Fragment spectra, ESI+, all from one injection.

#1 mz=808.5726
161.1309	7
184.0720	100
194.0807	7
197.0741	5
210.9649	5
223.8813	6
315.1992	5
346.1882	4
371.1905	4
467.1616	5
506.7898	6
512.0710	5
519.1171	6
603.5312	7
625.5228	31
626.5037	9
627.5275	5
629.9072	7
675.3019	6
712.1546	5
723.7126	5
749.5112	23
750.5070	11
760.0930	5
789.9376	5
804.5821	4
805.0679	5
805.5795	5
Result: Ion formula C44H84NNaO8P+; adduct and structure open. Class: Glycerophospholipids. Another ion of the same compound would help confirm this. Confidence 0.94. RT = 4.8 min.
Fragment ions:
750.5070 = C40H74NNaO8P+
749.5112 = C41H75NaO8P+
194.0807 = C10H12NO3+

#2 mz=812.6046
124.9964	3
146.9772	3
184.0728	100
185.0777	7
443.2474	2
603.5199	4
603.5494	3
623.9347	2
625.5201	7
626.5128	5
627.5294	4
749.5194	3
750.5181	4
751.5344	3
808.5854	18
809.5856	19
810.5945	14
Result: Likely formula C46H86NO8P ([M+H]+, ion C46H87NO8P+). Class: Glycerophospholipids. Confidence 0.94. RT = 5.1 min.
Fragment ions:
626.5128 = C33H73NO7P+
625.5201 = C34H74O7P+
184.0728 = C5H15NO4P+

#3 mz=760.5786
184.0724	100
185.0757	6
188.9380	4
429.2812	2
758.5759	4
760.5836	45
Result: Likely formula C42H82NO8P ([M+H]+, ion C42H83NO8P+). Class: Glycerophospholipids. Confidence 0.94. RT = 5.2 min.
Fragment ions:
760.5836 = C42H83NO8P+ (precursor)
184.0724 = C5H15NO4P+

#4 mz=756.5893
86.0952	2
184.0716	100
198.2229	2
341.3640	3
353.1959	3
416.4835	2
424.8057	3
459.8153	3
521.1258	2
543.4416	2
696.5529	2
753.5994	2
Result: Best ion formula, uncertain: C43H83NO7P+. Class: Glycerophospholipids. Confidence 0.75. RT = 5.3 min.
Fragment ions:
184.0716 = C5H15NO4P+

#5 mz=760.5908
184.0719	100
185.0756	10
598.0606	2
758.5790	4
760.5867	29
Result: Likely formula C42H82NO8P ([M+H]+, ion C42H83NO8P+). Class: Glycerophospholipids. Confidence 0.95. RT = 5.5 min.
Fragment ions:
760.5867 = C42H83NO8P+ (precursor)
184.0719 = C5H15NO4P+

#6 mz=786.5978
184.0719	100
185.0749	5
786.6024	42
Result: Ion formula C44H85NO8P+; adduct and structure open. Class: Glycerophospholipids. Confidence 1.00. RT = 5.6 min.
Fragment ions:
786.6024 = C44H85NO8P+ (precursor)
184.0719 = C5H15NO4P+

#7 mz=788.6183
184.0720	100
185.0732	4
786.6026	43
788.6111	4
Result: Likely formula C44H86NO8P ([M+H]+, ion C44H87NO8P+). Class: Glycerophospholipids. Confidence 0.95. RT = 5.7 min.
Fragment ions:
788.6111 = C44H87NO8P+ (precursor)
184.0720 = C5H15NO4P+

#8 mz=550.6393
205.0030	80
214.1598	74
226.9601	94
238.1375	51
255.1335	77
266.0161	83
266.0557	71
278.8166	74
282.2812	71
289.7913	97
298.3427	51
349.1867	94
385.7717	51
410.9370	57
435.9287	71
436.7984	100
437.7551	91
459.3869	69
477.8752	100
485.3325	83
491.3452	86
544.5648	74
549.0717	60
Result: Unknown. RT = 5.9 min

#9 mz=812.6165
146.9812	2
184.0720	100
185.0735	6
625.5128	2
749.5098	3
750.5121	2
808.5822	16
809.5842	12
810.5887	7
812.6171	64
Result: Likely formula C46H86NO8P ([M+H]+, ion C46H87NO8P+). Class: Glycerophospholipids. Confidence 0.97. RT = 5.9 min.
Fragment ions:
812.6171 = C46H87NO8P+ (precursor)
184.0720 = C5H15NO4P+

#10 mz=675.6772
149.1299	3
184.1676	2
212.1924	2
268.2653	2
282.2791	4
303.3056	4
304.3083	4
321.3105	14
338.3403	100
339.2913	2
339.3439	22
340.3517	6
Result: Ion formula C44H87N2O2+; adduct and structure open. Confidence 0.99. RT = 5.9 min.
Fragment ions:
338.3403 = C22H44NO+
321.3105 = C22H41O+
282.2791 = C18H36NO+

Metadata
Source: Homo sapiens
Acquired on: maXis
Dataset: DrugMetabolism
Tags: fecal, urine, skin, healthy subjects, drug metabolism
